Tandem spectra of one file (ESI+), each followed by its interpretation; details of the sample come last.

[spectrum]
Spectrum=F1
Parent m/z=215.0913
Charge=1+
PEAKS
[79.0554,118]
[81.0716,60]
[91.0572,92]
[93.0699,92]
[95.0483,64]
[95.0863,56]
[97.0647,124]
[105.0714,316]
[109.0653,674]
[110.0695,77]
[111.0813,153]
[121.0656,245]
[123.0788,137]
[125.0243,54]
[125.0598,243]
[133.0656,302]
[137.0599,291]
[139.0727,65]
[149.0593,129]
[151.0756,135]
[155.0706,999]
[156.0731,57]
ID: C10H15O5+; most likely C10H14O5 as [M+H]+. No structure assigned. (p = 0.93). Retention 1.2 min.
Fragment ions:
- 155.0706 = C8H11O3+ (loss of C2H4O2)
- 151.0756 = C9H11O2+ (loss of CH2O2 + H2O)
- 149.0593 = C9H9O2+ (loss of CH6O3)
- 133.0656 = C9H9O+ (loss of CH6O4)
- 125.0598 = C7H9O2+ (loss of C3H6O3)
- 125.0243 = C6H5O3+ (loss of C4H10O2)
- 121.0656 = C8H9O+ (loss of C2H6O4)
- 111.0813 = C7H11O+ (loss of C3H4O4)
- 109.0653 = C7H9O+ (loss of C3H6O4)
- 97.0647 = C6H9O+ (loss of C4H6O4)
- 95.0863 = C7H11+ (loss of C3H4O5)
- 95.0483 = C6H7O+ (loss of C4H8O4)
- 93.0699 = C7H9+ (loss of C3H6O5)

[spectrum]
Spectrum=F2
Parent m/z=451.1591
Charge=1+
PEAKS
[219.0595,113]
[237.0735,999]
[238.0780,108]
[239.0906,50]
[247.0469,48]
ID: Composition C20H28NaO10+; not identified further. (p = 0.95). Retention 1.3 min.
Fragment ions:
- 239.0906 = C12H15O5+
- 237.0735 = C10H14NaO5+

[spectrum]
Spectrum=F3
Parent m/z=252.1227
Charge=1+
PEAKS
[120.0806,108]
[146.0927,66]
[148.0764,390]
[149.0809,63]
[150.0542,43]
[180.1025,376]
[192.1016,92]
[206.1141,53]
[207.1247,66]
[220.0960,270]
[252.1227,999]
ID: Composition C13H18NO4+; not identified further. (p = 0.99). Retention 1.7 min.
Fragment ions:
- 252.1227 = precursor
- 220.0960 = C12H14NO3+ (loss of CH4O)
- 207.1247 = C12H17NO2+•
- 192.1016 = C11H14NO2+ (loss of C2H4O2)
- 180.1025 = C10H14NO2+ (loss of C3H4O2)
- 150.0542 = C8H8NO2+ (loss of C5H10O2)
- 148.0764 = C9H10NO+ (loss of C4H8O3)
- 120.0806 = C8H10N+ (loss of C5H8O4)

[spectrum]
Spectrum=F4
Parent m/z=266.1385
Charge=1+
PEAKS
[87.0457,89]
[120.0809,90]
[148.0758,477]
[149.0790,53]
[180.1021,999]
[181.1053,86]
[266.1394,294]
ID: Composition C14H20NO4+; not identified further. (p = 0.99). Retention 1.8 min.
Fragment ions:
- 266.1394 = precursor
- 180.1021 = C10H14NO2+ (loss of C4H6O2)
- 148.0758 = C9H10NO+ (loss of C5H10O3)
- 120.0809 = C8H10N+ (loss of C6H10O4)

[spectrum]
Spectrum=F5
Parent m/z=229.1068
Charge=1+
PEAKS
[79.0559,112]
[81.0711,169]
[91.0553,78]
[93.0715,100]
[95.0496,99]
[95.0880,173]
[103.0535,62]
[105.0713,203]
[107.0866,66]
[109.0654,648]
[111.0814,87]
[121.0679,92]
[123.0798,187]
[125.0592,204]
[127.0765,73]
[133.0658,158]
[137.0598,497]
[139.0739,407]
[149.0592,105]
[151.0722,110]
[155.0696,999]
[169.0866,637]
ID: C11H17O5+; most likely C11H16O5 as [M+H]+. No structure assigned. (p = 0.95). Retention 2.9 min.
Fragment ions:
- 169.0866 = C9H13O3+ (loss of C2H4O2)
- 155.0696 = C8H11O3+ (loss of C3H6O2)
- 149.0592 = C9H9O2+ (loss of C2H8O3)
- 133.0658 = C9H9O+ (loss of C2H8O4)
- 125.0592 = C7H9O2+ (loss of C4H8O3)
- 123.0798 = C8H11O+ (loss of C3H6O4)
- 111.0814 = C7H11O+ (loss of C4H6O4)
- 109.0654 = C7H9O+ (loss of C4H8O4)
- 103.0535 = C8H7+ (loss of C3H10O5)
- 95.0496 = C6H7O+ (loss of C5H10O4)
- 91.0553 = C7H7+ (loss of C4H10O5)

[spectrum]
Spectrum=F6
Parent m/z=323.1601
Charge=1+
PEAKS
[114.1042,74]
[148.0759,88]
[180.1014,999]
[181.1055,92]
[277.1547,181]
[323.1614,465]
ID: C16H23N2O5+; most likely C16H22N2O5 as [M+H]+. No structure assigned. Class: Carboxylic acids and derivatives. (p = 0.98). Retention 3.1 min.
Fragment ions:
- 323.1614 = precursor
- 277.1547 = C15H21N2O3+ (loss of CH2O2)
- 180.1014 = C10H14NO2+ (loss of C6H9NO3)
- 148.0759 = C9H10NO+ (loss of C7H13NO4)

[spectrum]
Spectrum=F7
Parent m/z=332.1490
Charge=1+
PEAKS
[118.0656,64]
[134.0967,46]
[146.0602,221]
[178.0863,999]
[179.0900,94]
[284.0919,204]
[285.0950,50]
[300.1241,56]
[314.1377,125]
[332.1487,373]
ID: Composition C18H22NO5+; not identified further. (p = 0.99). Retention 3.5 min.
Fragment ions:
- 332.1487 = precursor
- 300.1241 = C17H18NO4+ (loss of CH4O)
- 284.0919 = C16H14NO4+ (loss of C2H8O)
- 178.0863 = C10H12NO2+ (loss of C8H10O3)
- 146.0602 = C9H8NO+ (loss of C9H14O4)
- 134.0967 = C9H12N+ (loss of C9H10O5)
- 118.0656 = C8H8N+

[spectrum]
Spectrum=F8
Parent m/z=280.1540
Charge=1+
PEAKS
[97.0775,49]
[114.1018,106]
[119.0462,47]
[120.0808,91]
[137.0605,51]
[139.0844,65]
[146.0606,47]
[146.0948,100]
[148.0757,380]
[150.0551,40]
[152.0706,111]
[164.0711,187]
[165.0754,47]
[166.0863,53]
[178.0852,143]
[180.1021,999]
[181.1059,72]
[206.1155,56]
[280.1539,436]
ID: Composition C15H22NO4+; not identified further. (p = 0.99). Retention 3.6 min.
Fragment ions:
- 280.1539 = precursor
- 180.1021 = C10H14NO2+ (loss of C5H8O2)
- 166.0863 = C9H12NO2+ (loss of C6H10O2)
- 164.0711 = C9H10NO2+ (loss of C6H12O2)
- 152.0706 = C8H10NO2+ (loss of C7H12O2)
- 150.0551 = C8H8NO2+ (loss of C7H14O2)
- 148.0757 = C9H10NO+ (loss of C6H12O3)
- 146.0606 = C9H8NO+ (loss of C6H14O3)
- 120.0808 = C8H10N+ (loss of C7H12O4)

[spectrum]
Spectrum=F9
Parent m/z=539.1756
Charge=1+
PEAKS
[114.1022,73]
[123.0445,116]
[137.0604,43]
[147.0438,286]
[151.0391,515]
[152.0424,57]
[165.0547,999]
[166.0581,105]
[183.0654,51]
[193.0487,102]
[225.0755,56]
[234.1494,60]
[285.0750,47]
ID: Composition C25H31O13+; not identified further. (p = 0.98). Retention 3.7 min.
Fragment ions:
- 285.0750 = C16H13O5+
- 225.0755 = C11H13O5+
- 193.0487 = C10H9O4+
- 183.0654 = C9H11O4+
- 165.0547 = C9H9O3+
- 151.0391 = C8H7O3+
- 147.0438 = C9H7O2+
- 123.0445 = C7H7O2+
Structure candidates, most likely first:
- CC=C1C2OC=C(C(=O)OC)C1CC(=O)OCC(c1ccc(O)c(O)c1)OCC1OC(O2)C(O)C(O)C1O as [M+H]+ 0.23
- CC=C1C(OC2OC(CO)C(O)C(O)C2O)OC=C(C(=O)OC)C1CC(=O)OCC(O)c1ccc(O)c(O)c1 as [M+H-H2O]+ 0.08
- CC=C1C(OC2OC(CO)C(O)C(O)C2O)OC=C(C(=O)OC)C1CC(=O)OC=Cc1ccc(O)c(O)c1 as [M+H]+ (in silico) 0.06
- not listed 0.63

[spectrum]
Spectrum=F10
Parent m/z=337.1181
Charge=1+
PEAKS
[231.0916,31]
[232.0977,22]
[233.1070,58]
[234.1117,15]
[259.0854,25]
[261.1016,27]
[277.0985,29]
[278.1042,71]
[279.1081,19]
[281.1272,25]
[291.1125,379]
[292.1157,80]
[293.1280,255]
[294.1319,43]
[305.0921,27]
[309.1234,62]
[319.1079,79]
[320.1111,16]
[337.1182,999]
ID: C19H17N2O4+; most likely C19H16N2O4 as [M+H]+. No structure assigned. (p = 0.96). Retention 4.1 min.
Fragment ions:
- 337.1182 = precursor
- 319.1079 = C19H15N2O3+ (loss of H2O)
- 309.1234 = C18H17N2O3+ (loss of CO)
- 305.0921 = C18H13N2O3+ (loss of CH4O)
- 293.1280 = C18H17N2O2+ (loss of CO2)
- 291.1125 = C18H15N2O2+ (loss of CH2O2)
- 278.1042 = C17H14N2O2+•
- 261.1016 = C17H13N2O+ (loss of C2H4O3)
- 233.1070 = C16H13N2+ (loss of C3H4O4)
- 232.0977 = C13H14NO3+ (loss of C6H3NO)
- 231.0916 = C16H11N2+ (loss of C3H6O4)

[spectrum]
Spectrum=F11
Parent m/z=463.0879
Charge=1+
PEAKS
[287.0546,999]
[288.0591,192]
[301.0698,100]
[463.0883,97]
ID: Composition C21H19O12+; not identified further. Class: Flavonoids. (p = 0.99). Retention 4.2 min.
Fragment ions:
- 463.0883 = precursor
- 301.0698 = C16H13O6+ (loss of C5H6O6)
- 287.0546 = C15H11O6+ (loss of C6H8O6)
Structure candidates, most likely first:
- O=C(O)C1OC(Oc2cc3c(O)cc(O)cc3[o+]c2-c2ccc(O)c(O)c2)C(O)C(O)C1O as [M]+ 0.10
- O=C(O)C1OC(Oc2cc(O)c3cc(O)c(-c4ccc(O)c(O)c4)[o+]c3c2)C(O)C(O)C1O as [M]+ 0.05
- Luteolin 7-glucuronide, O=C(O)C1OC(Oc2cc(O)c3c(=O)cc(-c4ccc(O)c(O)c4)oc3c2)C(O)C(O)C1O as [M+H]+ 0.04
- not listed 0.81

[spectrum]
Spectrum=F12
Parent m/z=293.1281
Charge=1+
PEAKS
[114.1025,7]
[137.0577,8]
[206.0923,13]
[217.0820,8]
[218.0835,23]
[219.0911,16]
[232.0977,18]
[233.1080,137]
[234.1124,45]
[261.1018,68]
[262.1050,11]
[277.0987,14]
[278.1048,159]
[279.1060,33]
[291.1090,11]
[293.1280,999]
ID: Composition C18H17N2O2+; not identified further. (p = 0.99). Retention 4.2 min.
Fragment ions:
- 293.1280 = precursor
- 278.1048 = C17H14N2O2+•
- 261.1018 = C17H13N2O+ (loss of CH4O)
- 233.1080 = C16H13N2+ (loss of C2H4O2)
- 219.0911 = C15H11N2+ (loss of C3H6O2)
- 218.0835 = C15H10N2+•
Structure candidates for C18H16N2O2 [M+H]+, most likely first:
- COC(=O)c1[nH]c2cc3c([nH]c4ccccc43)c(C)c2c1C 0.17
- not listed 0.83

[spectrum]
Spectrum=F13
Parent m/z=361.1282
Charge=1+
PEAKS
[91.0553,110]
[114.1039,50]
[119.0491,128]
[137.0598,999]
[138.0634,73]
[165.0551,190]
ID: Composition C19H21O7+; not identified further. (p = 0.99). Retention 4.3 min.
Fragment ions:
- 165.0551 = C9H9O3+ (loss of C10H12O4)
- 119.0491 = C8H7O+
Structure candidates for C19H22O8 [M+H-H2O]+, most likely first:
- Oleuropein aglycone, CC=C1C(O)OC=C(C(=O)OC)C1CC(=O)OCCc1ccc(O)c(O)c1 0.30
- 2-(3,4-Dihydroxyphenylethyl)-6-epi-elenaiate, COC(=O)C1=COC(C)C(C=O)C1CC(=O)OCCc1ccc(O)c(O)c1 0.06
- COC(=O)CC1C(C(=O)OCCc2ccc(O)c(O)c2)=COC(C)C1C=O 0.05
- oleuropein (aldehyde form), CC(=O)OC1=COC(C)C(C=O)C1CC(=O)OCCc1ccc(O)c(O)c1 0.04
- not listed 0.55

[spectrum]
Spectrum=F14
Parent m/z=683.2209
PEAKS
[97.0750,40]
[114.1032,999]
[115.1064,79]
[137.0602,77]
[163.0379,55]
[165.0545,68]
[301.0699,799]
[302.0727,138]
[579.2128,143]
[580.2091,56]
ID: Unassigned. Retention 4.3 min.

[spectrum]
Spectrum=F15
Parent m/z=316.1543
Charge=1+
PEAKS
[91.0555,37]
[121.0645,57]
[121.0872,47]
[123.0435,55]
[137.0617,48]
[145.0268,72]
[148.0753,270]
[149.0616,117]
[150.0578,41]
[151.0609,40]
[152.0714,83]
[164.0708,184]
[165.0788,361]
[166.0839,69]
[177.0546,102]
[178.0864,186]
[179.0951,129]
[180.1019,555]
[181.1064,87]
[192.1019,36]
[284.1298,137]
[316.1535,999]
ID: C18H22NO4+; most likely C18H21NO4 as [M+H]+. No structure assigned. (p = 0.92). Retention 4.4 min.
Fragment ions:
- 316.1535 = precursor
- 192.1019 = C11H14NO2+ (loss of C7H8O2)
- 180.1019 = C10H14NO2+ (loss of C8H8O2)
- 179.0951 = C10H13NO2+•
- 178.0864 = C10H12NO2+ (loss of C8H10O2)
- 177.0546 = C10H9O3+ (loss of C8H13NO)
- 165.0788 = C9H11NO2+•
- 164.0708 = C9H10NO2+ (loss of C9H12O2)
- 152.0714 = C8H10NO2+ (loss of C10H12O2)
- 148.0753 = C9H10NO+ (loss of C9H12O3)
- 123.0435 = C7H7O2+ (loss of C11H15NO2)
- 121.0645 = C8H9O+ (loss of C10H13NO3)

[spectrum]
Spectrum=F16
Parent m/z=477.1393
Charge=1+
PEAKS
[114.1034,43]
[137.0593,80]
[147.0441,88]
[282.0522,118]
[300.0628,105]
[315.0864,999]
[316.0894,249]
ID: [M+H]+ of C23H24O11: linaroside, COc1ccc(-c2cc(=O)c3c(O)c(OC)c(OC4OC(CO)C(O)C(O)C4O)cc3o2)cc1, or an isomer much like it. Class: Flavonoids. (p = 0.96). Retention 4.5 min.
Fragment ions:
- 315.0864 = C17H15O6+ (loss of C6H10O5)
- 300.0628 = C16H12O6+•
- 282.0522 = C16H10O5+•
- 147.0441 = C9H7O2+

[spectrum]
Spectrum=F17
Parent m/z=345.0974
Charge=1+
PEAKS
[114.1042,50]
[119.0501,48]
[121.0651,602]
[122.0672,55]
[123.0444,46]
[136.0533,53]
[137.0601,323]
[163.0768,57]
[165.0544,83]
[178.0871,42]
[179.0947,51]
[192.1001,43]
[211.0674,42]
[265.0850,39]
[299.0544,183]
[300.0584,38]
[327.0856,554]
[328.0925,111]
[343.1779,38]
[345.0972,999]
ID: Composition C18H17O7+; not identified further. (p = 0.93). Retention 4.5 min.
Fragment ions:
- 345.0972 = precursor
- 327.0856 = C18H15O6+ (loss of H2O)
- 299.0544 = C16H11O6+ (loss of C2H6O)
- 265.0850 = C17H13O3+ (loss of CH4O4)
- 165.0544 = C9H9O3+ (loss of C9H8O4)
- 123.0444 = C7H7O2+
- 121.0651 = C8H9O+
- 119.0501 = C8H7O+

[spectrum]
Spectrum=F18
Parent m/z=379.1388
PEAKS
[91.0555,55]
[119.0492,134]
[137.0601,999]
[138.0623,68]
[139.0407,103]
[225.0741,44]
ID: Unassigned. Retention 5.1 min.

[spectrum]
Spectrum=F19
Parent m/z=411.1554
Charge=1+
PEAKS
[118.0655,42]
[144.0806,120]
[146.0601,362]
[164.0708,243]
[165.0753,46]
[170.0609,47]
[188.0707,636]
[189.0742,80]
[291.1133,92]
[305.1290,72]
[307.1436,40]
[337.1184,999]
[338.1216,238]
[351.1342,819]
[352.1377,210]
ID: Composition C22H23N2O6+; not identified further. (p = 0.95). Retention 5.1 min.
Fragment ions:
- 351.1342 = C20H19N2O4+ (loss of C2H4O2)
- 337.1184 = C19H17N2O4+ (loss of C3H6O2)
- 307.1436 = C19H19N2O2+ (loss of C3H4O4)
- 305.1290 = C19H17N2O2+ (loss of C3H6O4)
- 291.1133 = C18H15N2O2+ (loss of C4H8O4)
- 188.0707 = C11H10NO2+
- 170.0609 = C11H8NO+
- 164.0708 = C9H10NO2+
- 146.0601 = C9H8NO+
- 144.0806 = C10H10N+
- 118.0655 = C8H8N+

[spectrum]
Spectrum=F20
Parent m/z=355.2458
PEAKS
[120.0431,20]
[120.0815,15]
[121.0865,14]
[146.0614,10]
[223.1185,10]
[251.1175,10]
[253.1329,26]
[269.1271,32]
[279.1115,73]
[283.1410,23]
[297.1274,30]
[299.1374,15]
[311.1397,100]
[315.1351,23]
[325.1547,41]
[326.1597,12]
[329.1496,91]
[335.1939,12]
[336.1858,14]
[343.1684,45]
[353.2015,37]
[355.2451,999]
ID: Not annotated. Retention 5.1 min.

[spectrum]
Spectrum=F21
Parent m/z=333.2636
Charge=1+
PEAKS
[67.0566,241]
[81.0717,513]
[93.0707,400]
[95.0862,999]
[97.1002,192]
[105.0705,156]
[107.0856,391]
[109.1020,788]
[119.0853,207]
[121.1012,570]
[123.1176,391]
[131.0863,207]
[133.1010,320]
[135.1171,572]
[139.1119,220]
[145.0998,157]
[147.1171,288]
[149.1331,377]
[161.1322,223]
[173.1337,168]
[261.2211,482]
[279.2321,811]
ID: C18H37O5+; most likely C18H36O5 as [M+H]+. No structure assigned. Class: Fatty Acyls. (p = 0.98). Retention 5.2 min.
Fragment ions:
- 279.2321 = C18H31O2+ (loss of 3 H2O)
- 261.2211 = C18H29O+ (loss of H8O4)
- 161.1322 = C12H17+ (loss of C6H20O5)
- 149.1331 = C11H17+ (loss of C7H20O5)
- 147.1171 = C11H15+ (loss of C7H22O5)
- 139.1119 = C9H15O+ (loss of C9H22O4)
- 135.1171 = C10H15+ (loss of C8H22O5)
- 133.1010 = C10H13+
- 131.0863 = C10H11+
- 123.1176 = C9H15+
- 121.1012 = C9H13+
- 119.0853 = C9H11+
- 109.1020 = C8H13+
- 107.0856 = C8H11+
- 105.0705 = C8H9+
- 95.0862 = C7H11+
- 93.0707 = C7H9+

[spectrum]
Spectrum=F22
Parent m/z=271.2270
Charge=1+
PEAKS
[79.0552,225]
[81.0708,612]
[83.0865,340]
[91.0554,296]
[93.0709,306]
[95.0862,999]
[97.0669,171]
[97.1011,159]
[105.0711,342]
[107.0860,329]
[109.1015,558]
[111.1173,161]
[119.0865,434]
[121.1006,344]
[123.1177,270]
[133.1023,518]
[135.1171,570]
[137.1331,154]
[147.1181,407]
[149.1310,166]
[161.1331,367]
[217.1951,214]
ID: Composition C16H31O3+; not identified further. This ion alone may not settle the call. (p = 0.98). Retention 5.3 min.
Fragment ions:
- 217.1951 = C16H25+ (loss of 3 H2O)
- 137.1331 = C10H17+ (loss of C6H14O3)
- 135.1171 = C10H15+ (loss of C6H16O3)
- 123.1177 = C9H15+ (loss of C7H16O3)
- 121.1006 = C9H13+ (loss of C7H18O3)
- 119.0865 = C9H11+ (loss of C7H20O3)
- 111.1173 = C8H15+ (loss of C8H16O3)
- 109.1015 = C8H13+ (loss of C8H18O3)
- 107.0860 = C8H11+ (loss of C8H20O3)
- 97.1011 = C7H13+ (loss of C9H18O3)
- 95.0862 = C7H11+ (loss of C9H20O3)
- 93.0709 = C7H9+ (loss of C9H22O3)
- 83.0865 = C6H11+ (loss of C10H20O3)
- 81.0708 = C6H9+ (loss of C10H22O3)
- 79.0552 = C6H7+ (loss of C10H24O3)

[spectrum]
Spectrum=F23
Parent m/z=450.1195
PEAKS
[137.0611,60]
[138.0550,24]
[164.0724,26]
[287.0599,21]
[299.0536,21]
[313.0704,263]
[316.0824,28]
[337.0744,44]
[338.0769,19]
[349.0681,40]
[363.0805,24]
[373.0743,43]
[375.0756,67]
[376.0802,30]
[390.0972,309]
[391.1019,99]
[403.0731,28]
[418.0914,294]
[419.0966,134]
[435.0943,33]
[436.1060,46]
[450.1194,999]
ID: Unassigned. Retention 5.3 min.

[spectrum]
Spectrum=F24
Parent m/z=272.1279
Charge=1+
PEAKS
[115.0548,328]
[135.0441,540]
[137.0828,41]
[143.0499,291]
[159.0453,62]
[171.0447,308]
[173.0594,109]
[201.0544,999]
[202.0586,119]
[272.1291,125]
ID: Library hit: Piperyline; C16H17NO3; [M+H]+; N1(C(=O)C=CC=Cc2ccc3c(c2)OCO3)CCCC1. Isomers are not excluded. Compound class: Benzodioxoles. Retention 5.6 min.
Fragment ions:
- 272.1291 = precursor
- 201.0544 = C12H9O3+ from *C(=O)C=CC=Cc1ccc2c(c1)OCO2
- 173.0594 = C11H9O2+ from *C=CC=Cc1ccc2c(c1)OCO2
- 171.0447 = C11H7O2+ (loss of C5H11NO)
- 143.0499 = C10H7O+ (loss of C6H11NO2)
- 135.0441 = C8H7O2+ (loss of C8H11NO)
- 115.0548 = C9H7+ (loss of C7H11NO3)

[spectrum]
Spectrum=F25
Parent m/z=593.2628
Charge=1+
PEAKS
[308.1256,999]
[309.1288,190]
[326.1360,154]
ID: Composition C34H38N2NaO6+; not identified further. (p = 0.96). Retention 6.0 min.
Fragment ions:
- 326.1360 = C17H21NNaO4+
- 308.1256 = C17H19NNaO3+

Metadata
Source given for the study: food metagenome
Mass spectrometer: maXis
Preparation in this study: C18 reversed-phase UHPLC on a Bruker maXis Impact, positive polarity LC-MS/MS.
Material: olive
Method: maXis Impact C18 RP-UHPLC positive mode
Setting: food
Dataset: GFOP CMI workshop test data
